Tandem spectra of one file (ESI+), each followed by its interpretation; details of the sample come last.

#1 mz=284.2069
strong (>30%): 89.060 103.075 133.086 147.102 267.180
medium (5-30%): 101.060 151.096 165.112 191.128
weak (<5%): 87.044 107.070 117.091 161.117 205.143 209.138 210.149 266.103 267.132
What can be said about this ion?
C12H30NO6+; most likely C12H26O6 as [M+NH4]+. No structure assigned. RT = 3.7 min.
Assigned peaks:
267.180 = C12H27O6+ (loss of NH3)
205.143 = C10H21O4+ (loss of C2H9NO2)
191.128 = C9H19O4+ (loss of C3H11NO2)
165.112 = C7H17O4+
151.096 = C6H15O4+
147.102 = C7H15O3+
133.086 = C6H13O3+
103.075 = C5H11O2+
101.060 = C5H9O2+
89.060 = C4H9O2+
87.044 = C4H7O2+
Structure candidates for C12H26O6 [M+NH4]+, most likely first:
CC(CO)OCC(C)OCCOCCOCCO (in silico) (5%)
CC(O)COC(C)COCCOCCOCCO (in silico) (5%)
COCCOCCOCCOCCOC(C)CO (3%)
other (87%)

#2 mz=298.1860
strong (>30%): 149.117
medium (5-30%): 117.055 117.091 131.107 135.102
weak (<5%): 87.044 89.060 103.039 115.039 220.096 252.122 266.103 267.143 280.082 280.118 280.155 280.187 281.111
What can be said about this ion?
C12H28NO7+; most likely C12H24O7 as [M+NH4]+. No structure assigned. RT = 3.4 min.
Assigned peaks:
149.117 = C7H17O3+
135.102 = C6H15O3+
131.107 = C7H15O2+
117.091 = C6H13O2+
117.055 = C5H9O3+
89.060 = C4H9O2+
87.044 = C4H7O2+

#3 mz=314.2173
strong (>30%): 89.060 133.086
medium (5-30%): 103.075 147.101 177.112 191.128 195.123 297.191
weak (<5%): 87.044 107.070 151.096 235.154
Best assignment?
C13H32NO7+; most likely C13H28O7 as [M+NH4]+. No structure assigned. Class: Organooxygen compounds. RT = 3.5 min.
Assigned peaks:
297.191 = C13H29O7+ (loss of NH3)
195.123 = C8H19O5+
147.101 = C7H15O3+
133.086 = C6H13O3+
103.075 = C5H11O2+
89.060 = C4H9O2+
87.044 = C4H7O2+
Structure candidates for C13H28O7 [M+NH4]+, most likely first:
hexaethylene glycol monomethyl ether, COCCOCCOCCOCCOCCOCCO (30%)
OCCCOCCOCCOCCOCCOCCO (25%)
CC(O)COCCOCCOCCOCCOCCO (7%)
other (38%)

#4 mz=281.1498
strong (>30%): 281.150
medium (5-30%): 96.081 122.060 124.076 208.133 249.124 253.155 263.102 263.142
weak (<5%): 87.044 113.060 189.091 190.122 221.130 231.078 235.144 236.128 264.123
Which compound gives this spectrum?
Composition C14H21N2O4+; not identified further. RT = 3.7 min.
Assigned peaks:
281.150 = C14H21N2O4+ precursor
264.123 = C14H18NO4+ (loss of NH3)
253.155 = C13H21N2O3+ (loss of CO)
249.124 = C13H17N2O3+ (loss of CH4O)
236.128 = C13H18NO3+ (loss of CH3NO)
235.144 = C13H19N2O2+ (loss of CH2O2)
208.133 = C12H18NO2+ (loss of C2H3NO2)
190.122 = C12H16NO+ (loss of C2H5NO3)
189.091 = C12H13O2+ (loss of C2H8N2O2)
124.076 = C7H10NO+
122.060 = C7H8NO+
113.060 = C6H9O2+
96.081 = C6H10N+
87.044 = C4H7O2+

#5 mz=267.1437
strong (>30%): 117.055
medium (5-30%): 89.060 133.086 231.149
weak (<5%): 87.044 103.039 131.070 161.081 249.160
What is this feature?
C11H23O7+; most likely C11H22O7 as [M+H]+. No structure assigned. RT = 3.4 min.
Assigned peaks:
133.086 = C6H13O3+
117.055 = C5H9O3+
89.060 = C4H9O2+
Structure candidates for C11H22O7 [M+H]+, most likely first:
COC(=O)COCCOCCOCCOCCO (37%)
other (63%)

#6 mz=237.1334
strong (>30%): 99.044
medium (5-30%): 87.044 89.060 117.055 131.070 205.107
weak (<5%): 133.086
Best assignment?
C10H21O6+; most likely C10H20O6 as [M+H]+. No structure assigned. Class: Carboxylic acids and derivatives. RT = 3.4 min.
Assigned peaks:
205.107 = C9H17O5+ (loss of CH4O)
133.086 = C6H13O3+
131.070 = C6H11O3+
117.055 = C5H9O3+
99.044 = C5H7O2+
89.060 = C4H9O2+
87.044 = C4H7O2+
Structure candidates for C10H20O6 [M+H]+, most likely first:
methyl 3-[2-[2-(2-hydroxyethoxy)ethoxy]ethoxy]propanoate, COC(=O)CCOCCOCCOCCO (7%)
COCCOC(=O)CCOCCOCCO (in silico) (4%)
other (89%)

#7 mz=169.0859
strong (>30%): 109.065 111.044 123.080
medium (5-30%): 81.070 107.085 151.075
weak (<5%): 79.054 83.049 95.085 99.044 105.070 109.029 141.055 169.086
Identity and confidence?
Level 3: related to the [M+H-H2O]+ ion of 3-hydroxy-4,6-nonadienoic acid, CCC=CC=CC(O)CC(=O)O, with +O (+15.9949 Da). That gives C9H13O3+. The scaffold is a hypothesis. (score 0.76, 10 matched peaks). RT = 3.4 min.
Assigned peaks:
169.086 = C9H13O3+ precursor
151.075 = C9H11O2+ (loss of H2O)
123.080 = C8H11O+ (loss of CH2O2)
111.044 = C6H7O2+ (loss of C3H6O)
109.065 = C7H9O+ (loss of C2H4O2)
107.085 = C8H11+ (loss of CH2O3)
105.070 = C8H9+ (loss of CH2O2 + H2O)
99.044 = C5H7O2+ (loss of C4H6O)
83.049 = C5H7O+ (loss of C4H6O2)
81.070 = C6H9+ (loss of C3H4O3)
79.054 = C6H7+ (loss of C3H6O3)

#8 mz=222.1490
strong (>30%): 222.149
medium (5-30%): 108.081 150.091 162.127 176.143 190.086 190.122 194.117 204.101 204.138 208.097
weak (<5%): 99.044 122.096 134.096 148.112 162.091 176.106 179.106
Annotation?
Composition C13H20NO2+; not identified further. RT = 3.7 min.
Assigned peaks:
222.149 = C13H20NO2+ precursor
204.138 = C13H18NO+ (loss of H2O)
194.117 = C11H16NO2+ (loss of C2H4)
190.122 = C12H16NO+ (loss of CH4O)
179.106 = C11H15O2+ (loss of C2H5N)
176.143 = C12H18N+ (loss of CH2O2)
176.106 = C11H14NO+ (loss of C2H6O)
162.127 = C11H16N+ (loss of C2H4O2)
162.091 = C10H12NO+ (loss of C3H8O)
150.091 = C9H12NO+ (loss of C4H8O)
148.112 = C10H14N+ (loss of C3H6O2)
134.096 = C9H12N+ (loss of C4H8O2)
122.096 = C8H12N+
108.081 = C7H10N+
99.044 = C5H7O2+

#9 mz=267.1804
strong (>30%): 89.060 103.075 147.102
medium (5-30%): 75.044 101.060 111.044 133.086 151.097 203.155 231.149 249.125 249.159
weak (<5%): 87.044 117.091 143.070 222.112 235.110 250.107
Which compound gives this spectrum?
C12H27O6+; most likely C12H26O6 as [M+H]+. No structure assigned. RT = 3.7 min.
Assigned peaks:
151.097 = C6H15O4+
147.102 = C7H15O3+
133.086 = C6H13O3+
117.091 = C6H13O2+
111.044 = C6H7O2+
103.075 = C5H11O2+
101.060 = C5H9O2+
89.060 = C4H9O2+
87.044 = C4H7O2+
75.044 = C3H7O2+

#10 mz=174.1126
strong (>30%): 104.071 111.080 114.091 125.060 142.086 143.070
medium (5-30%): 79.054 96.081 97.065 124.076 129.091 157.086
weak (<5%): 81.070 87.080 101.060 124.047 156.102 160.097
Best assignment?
C8H16NO3+; most likely C8H15NO3 as [M+H]+. No structure assigned. RT = 3.6 min.
Assigned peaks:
157.086 = C8H13O3+ (loss of NH3)
143.070 = C7H11O3+ (loss of CH5N)
142.086 = C7H12NO2+ (loss of CH4O)
129.091 = C7H13O2+ (loss of CH3NO)
125.060 = C7H9O2+ (loss of CH7NO)
124.076 = C7H10NO+ (loss of CH6O2)
114.091 = C6H12NO+ (loss of C2H4O2)
111.080 = C7H11O+ (loss of CH5NO2)
104.071 = C4H10NO2+ (loss of C4H6O)
97.065 = C6H9O+ (loss of C2H7NO2)
96.081 = C6H10N+ (loss of C2H6O3)
79.054 = C6H7+ (loss of C2H9NO3)

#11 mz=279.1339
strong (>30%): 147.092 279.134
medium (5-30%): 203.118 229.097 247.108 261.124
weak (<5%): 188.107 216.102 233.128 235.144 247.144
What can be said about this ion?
Composition C14H19N2O4+; not identified further. RT = 3.3 min.
Assigned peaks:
279.134 = C14H19N2O4+ precursor
261.124 = C14H17N2O3+ (loss of H2O)
247.108 = C13H15N2O3+ (loss of CH4O)
229.097 = C13H13N2O2+ (loss of CH6O2)
203.118 = C12H15N2O+ (loss of C2H4O3)
147.092 = C9H11N2+

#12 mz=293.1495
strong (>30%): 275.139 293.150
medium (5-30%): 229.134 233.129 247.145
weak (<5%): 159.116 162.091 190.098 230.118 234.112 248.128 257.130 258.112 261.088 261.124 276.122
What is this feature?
Composition C15H21N2O4+; not identified further. RT = 3.5 min.
Assigned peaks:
293.150 = C15H21N2O4+ precursor
276.122 = C15H18NO4+ (loss of NH3)
275.139 = C15H19N2O3+ (loss of H2O)
261.124 = C14H17N2O3+ (loss of CH4O)
234.112 = C13H16NO3+ (loss of C2H5NO)
233.129 = C13H17N2O2+ (loss of C2H4O2)
229.134 = C14H17N2O+ (loss of CH2O2 + H2O)
162.091 = C10H12NO+

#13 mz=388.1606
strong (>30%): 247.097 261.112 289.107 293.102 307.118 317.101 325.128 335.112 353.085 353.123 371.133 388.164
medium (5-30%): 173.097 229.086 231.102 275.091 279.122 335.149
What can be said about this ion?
C17H26NO9+; most likely C17H22O9 as [M+NH4]+. No structure assigned. RT = 3.5 min.
Assigned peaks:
388.164 = C17H26NO9+ precursor
371.133 = C17H23O9+ (loss of NH3)
353.123 = C17H21O8+ (loss of H2O + NH3)
335.112 = C17H19O7+ (loss of 2 H2O + NH3)
325.128 = C16H21O7+ (loss of CH5NO2)
317.101 = C17H17O6+ (loss of H9NO3)
307.118 = C16H19O6+ (loss of CH7NO3)
293.102 = C15H17O6+ (loss of C2H9NO3)
289.107 = C16H17O5+ (loss of CH9NO4)
279.122 = C15H19O5+
275.091 = C15H15O5+
261.112 = C15H17O4+
247.097 = C14H15O4+
231.102 = C14H15O3+
229.086 = C14H13O3+
173.097 = C12H13O+

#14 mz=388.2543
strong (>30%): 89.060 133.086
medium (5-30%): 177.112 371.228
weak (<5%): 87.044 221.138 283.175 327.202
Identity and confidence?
C16H34O9, seen as [M+NH4]+; assigned to Octaethylene glycol, OCCOCCOCCOCCOCCOCCOCCOCCO. RT = 3.6 min.
Assigned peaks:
371.228 = C16H35O9+ (loss of NH3)
177.112 = C8H17O4+ from *CCOCCOCCOCCO
133.086 = C6H13O3+ from *CCOCCOCCO
89.060 = C4H9O2+ from *CCOCCO
87.044 = C4H7O2+
Structure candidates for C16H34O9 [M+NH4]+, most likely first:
Octaethylene glycol, OCCOCCOCCOCCOCCOCCOCCOCCO (91%)
other (9%)

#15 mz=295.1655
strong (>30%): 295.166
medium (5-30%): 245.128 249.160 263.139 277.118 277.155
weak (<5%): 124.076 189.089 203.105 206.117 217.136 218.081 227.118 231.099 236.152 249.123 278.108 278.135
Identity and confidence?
Tentative composition C15H23N2O4+. RT = 3.4 min.
Assigned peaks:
295.166 = C15H23N2O4+ precursor
277.155 = C15H21N2O3+ (loss of H2O)
263.139 = C14H19N2O3+ (loss of CH4O)
249.160 = C14H21N2O2+ (loss of CH2O2)
249.123 = C13H17N2O3+ (loss of C2H6O)
245.128 = C14H17N2O2+ (loss of CH6O2)
236.152 = C13H20N2O2+•
227.118 = C14H15N2O+ (loss of CH8O3)
218.081 = C12H12NO3+ (loss of C3H11NO)
206.117 = C12H16NO2+ (loss of C3H7NO2)
124.076 = C7H10NO+

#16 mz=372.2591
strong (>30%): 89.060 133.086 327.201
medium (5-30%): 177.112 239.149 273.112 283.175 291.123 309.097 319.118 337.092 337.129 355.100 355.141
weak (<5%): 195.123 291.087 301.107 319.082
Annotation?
C16H38NO8+; most likely C16H34O8 as [M+NH4]+. No structure assigned. RT = 3.3 min.
Assigned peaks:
327.201 = C14H31O8+ (loss of C2H7N)
283.175 = C12H27O7+ (loss of C4H11NO)
239.149 = C10H23O6+
195.123 = C8H19O5+
177.112 = C8H17O4+
133.086 = C6H13O3+
89.060 = C4H9O2+
Structure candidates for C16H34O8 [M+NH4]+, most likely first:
CCOCCOCCOCCOCCOCCOCCOCCO (20%)
other (80%)

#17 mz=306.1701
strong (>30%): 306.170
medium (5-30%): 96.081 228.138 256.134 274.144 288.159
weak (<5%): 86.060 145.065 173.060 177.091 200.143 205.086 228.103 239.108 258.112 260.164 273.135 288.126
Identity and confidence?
C17H24NO4+; most likely C17H23NO4 as [M+H]+. No structure assigned. RT = 3.5 min.
Assigned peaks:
306.170 = C17H24NO4+ precursor
288.159 = C17H22NO3+ (loss of H2O)
274.144 = C16H20NO3+ (loss of CH4O)
260.164 = C16H22NO2+ (loss of CH2O2)
256.134 = C16H18NO2+ (loss of CH6O2)
228.138 = C15H18NO+ (loss of C2H6O3)
205.086 = C12H13O3+
173.060 = C11H9O2+
96.081 = C6H10N+

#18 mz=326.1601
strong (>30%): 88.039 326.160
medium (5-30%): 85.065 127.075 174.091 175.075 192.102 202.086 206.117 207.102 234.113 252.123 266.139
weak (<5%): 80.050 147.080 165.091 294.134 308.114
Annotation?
Composition C16H24NO6+; not identified further. RT = 3.7 min.
Assigned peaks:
326.160 = C16H24NO6+ precursor
294.134 = C15H20NO5+ (loss of CH4O)
266.139 = C14H20NO4+ (loss of C2H4O2)
252.123 = C13H18NO4+ (loss of C3H6O2)
234.113 = C13H16NO3+ (loss of C3H8O3)
207.102 = C12H15O3+
206.117 = C12H16NO2+
192.102 = C11H14NO2+
175.075 = C11H11O2+
174.091 = C11H12NO+
165.091 = C10H13O2+
147.080 = C10H11O+
127.075 = C7H11O2+
88.039 = C3H6NO2+
85.065 = C5H9O+
80.050 = C5H6N+

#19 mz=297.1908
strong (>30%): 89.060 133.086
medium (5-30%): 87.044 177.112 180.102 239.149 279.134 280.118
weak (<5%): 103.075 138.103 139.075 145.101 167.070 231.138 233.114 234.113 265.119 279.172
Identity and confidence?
C13H29O7+; most likely C13H28O7 as [M+H]+. No structure assigned. Class: Organooxygen compounds. RT = 3.4 min.
Assigned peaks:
239.149 = C10H23O6+ (loss of C3H6O)
177.112 = C8H17O4+
139.075 = C8H11O2+
133.086 = C6H13O3+
89.060 = C4H9O2+
87.044 = C4H7O2+

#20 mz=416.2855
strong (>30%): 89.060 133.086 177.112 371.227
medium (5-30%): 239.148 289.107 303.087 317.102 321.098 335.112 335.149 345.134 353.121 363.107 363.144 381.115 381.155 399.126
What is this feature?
C18H42NO9+; most likely C18H38O9 as [M+NH4]+. No structure assigned. RT = 3.6 min.
Assigned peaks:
371.227 = C16H35O9+ (loss of C2H7N)
239.148 = C10H23O6+
177.112 = C8H17O4+
133.086 = C6H13O3+
89.060 = C4H9O2+

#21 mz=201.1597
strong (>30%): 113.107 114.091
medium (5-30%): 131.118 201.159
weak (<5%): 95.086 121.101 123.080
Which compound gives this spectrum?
C10H21N2O2+; most likely C10H20N2O2 as [M+H]+. No structure assigned. RT = 3.6 min.
Assigned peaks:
201.159 = C10H21N2O2+ precursor
131.118 = C6H15N2O+ (loss of C4H6O)
114.091 = C6H12NO+ (loss of C4H9NO)
113.107 = C6H13N2+ (loss of C4H8O2)

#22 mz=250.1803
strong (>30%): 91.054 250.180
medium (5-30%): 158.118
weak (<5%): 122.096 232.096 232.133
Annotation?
C15H24NO2+; most likely C15H24NO2 as [M]+. No structure assigned. RT = 3.7 min.
Assigned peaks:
250.180 = C15H24NO2+ precursor
158.118 = C8H16NO2+ (loss of C7H8)
91.054 = C7H7+
Structure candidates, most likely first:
C[N+](C)(CCCCCC(=O)O)Cc1ccccc1 as [M]+ (in silico) (21%)
8-(benzylamino)octanoic acid, O=C(O)CCCCCCCNCc1ccccc1 as [M+H]+ (3%)
other (76%)

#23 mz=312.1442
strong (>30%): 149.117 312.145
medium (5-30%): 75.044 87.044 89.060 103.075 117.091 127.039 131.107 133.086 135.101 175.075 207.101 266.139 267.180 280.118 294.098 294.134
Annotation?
C15H22NO6+; most likely C15H21NO6 as [M+H]+. No structure assigned. RT = 3.6 min.
Assigned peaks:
312.145 = C15H22NO6+ precursor
294.134 = C15H20NO5+ (loss of H2O)
280.118 = C14H18NO5+ (loss of CH4O)
266.139 = C14H20NO4+ (loss of CH2O2)
207.101 = C12H15O3+
175.075 = C11H11O2+
149.117 = C7H17O3+
135.101 = C6H15O3+
133.086 = C6H13O3+
131.107 = C7H15O2+
127.039 = C6H7O3+
117.091 = C6H13O2+
103.075 = C5H11O2+
89.060 = C4H9O2+
87.044 = C4H7O2+
75.044 = C3H7O2+

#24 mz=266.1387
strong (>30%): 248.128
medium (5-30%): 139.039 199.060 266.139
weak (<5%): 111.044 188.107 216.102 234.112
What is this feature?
Composition C14H20NO4+; not identified further. RT = 3.5 min.
Assigned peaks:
266.139 = C14H20NO4+ precursor
248.128 = C14H18NO3+ (loss of H2O)
234.112 = C13H16NO3+ (loss of CH4O)
139.039 = C7H7O3+

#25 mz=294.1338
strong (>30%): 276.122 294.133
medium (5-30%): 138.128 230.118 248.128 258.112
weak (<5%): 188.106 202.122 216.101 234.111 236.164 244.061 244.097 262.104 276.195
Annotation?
C15H20NO5+; most likely C15H19NO5 as [M+H]+. No structure assigned. RT = 3.6 min.
Assigned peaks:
294.133 = C15H20NO5+ precursor
276.122 = C15H18NO4+ (loss of H2O)
258.112 = C15H16NO3+ (loss of 2 H2O)
248.128 = C14H18NO3+ (loss of CH2O2)
230.118 = C14H16NO2+ (loss of CH2O2 + H2O)
138.128 = C9H16N+

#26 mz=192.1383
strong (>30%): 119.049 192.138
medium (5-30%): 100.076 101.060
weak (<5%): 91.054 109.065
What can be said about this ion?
Composition C12H18NO+; not identified further. Class: Benzene and substituted derivatives. RT = 3.6 min.
Assigned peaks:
192.138 = C12H18NO+ precursor
119.049 = C8H7O+ (loss of C4H11N)
100.076 = C5H10NO+ (loss of C7H8)

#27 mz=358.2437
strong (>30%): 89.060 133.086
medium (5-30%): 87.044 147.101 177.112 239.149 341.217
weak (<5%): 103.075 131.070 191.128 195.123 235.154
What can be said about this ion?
C15H36NO8+; most likely C15H32O8 as [M+NH4]+. No structure assigned. RT = 3.8 min.
Assigned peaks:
341.217 = C15H33O8+ (loss of NH3)
239.149 = C10H23O6+
195.123 = C8H19O5+
191.128 = C9H19O4+
177.112 = C8H17O4+
147.101 = C7H15O3+
133.086 = C6H13O3+
89.060 = C4H9O2+
87.044 = C4H7O2+
Structure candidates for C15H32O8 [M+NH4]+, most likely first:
COCCOCCOCCOCCOCCOCCOCCO (30%)
OCCCOCCOCCOCCOCCOCCOCCO (19%)
CC(O)COCCOCCOCCOCCOCCOCCO (17%)
CC(CO)OCCOCCOCCOCCOCCOCCO (in silico) (3%)
other (31%)

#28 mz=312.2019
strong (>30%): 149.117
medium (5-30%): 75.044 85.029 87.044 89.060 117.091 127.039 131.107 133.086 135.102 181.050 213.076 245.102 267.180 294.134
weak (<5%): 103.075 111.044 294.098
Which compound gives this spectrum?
C13H30NO7+; most likely C13H26O7 as [M+NH4]+. No structure assigned. RT = 3.7 min.
Assigned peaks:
267.180 = C12H27O6+ (loss of CH3NO)
149.117 = C7H17O3+
135.102 = C6H15O3+
133.086 = C6H13O3+
131.107 = C7H15O2+
127.039 = C6H7O3+
117.091 = C6H13O2+
103.075 = C5H11O2+
89.060 = C4H9O2+
87.044 = C4H7O2+
85.029 = C4H5O2+
75.044 = C3H7O2+

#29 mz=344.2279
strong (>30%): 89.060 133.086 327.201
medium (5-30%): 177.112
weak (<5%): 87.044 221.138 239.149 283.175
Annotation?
C14H30O8, seen as [M+NH4]+; assigned to heptaethylene glycol, OCCOCCOCCOCCOCCOCCOCCO. RT = 3.3 min.
Assigned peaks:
327.201 = C14H31O8+ (loss of NH3)
177.112 = C8H17O4+ from *CCOCCOCCOCCO
133.086 = C6H13O3+ from *CCOCCOCCO
89.060 = C4H9O2+ from *CCOCCO
Structure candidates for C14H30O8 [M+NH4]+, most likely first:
heptaethylene glycol, OCCOCCOCCOCCOCCOCCOCCO (96%)
other (4%)

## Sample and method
Source given for the study: environmental samples
MS platform: Q Exactive
Preparation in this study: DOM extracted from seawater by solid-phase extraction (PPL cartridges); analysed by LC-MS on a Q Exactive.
Method: Q Exactive LC-MS
Setting: coral reef
Material: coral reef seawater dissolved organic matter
Extract: solid-phase extraction (PPL)
Project: DOM - Curacao Coral Reef
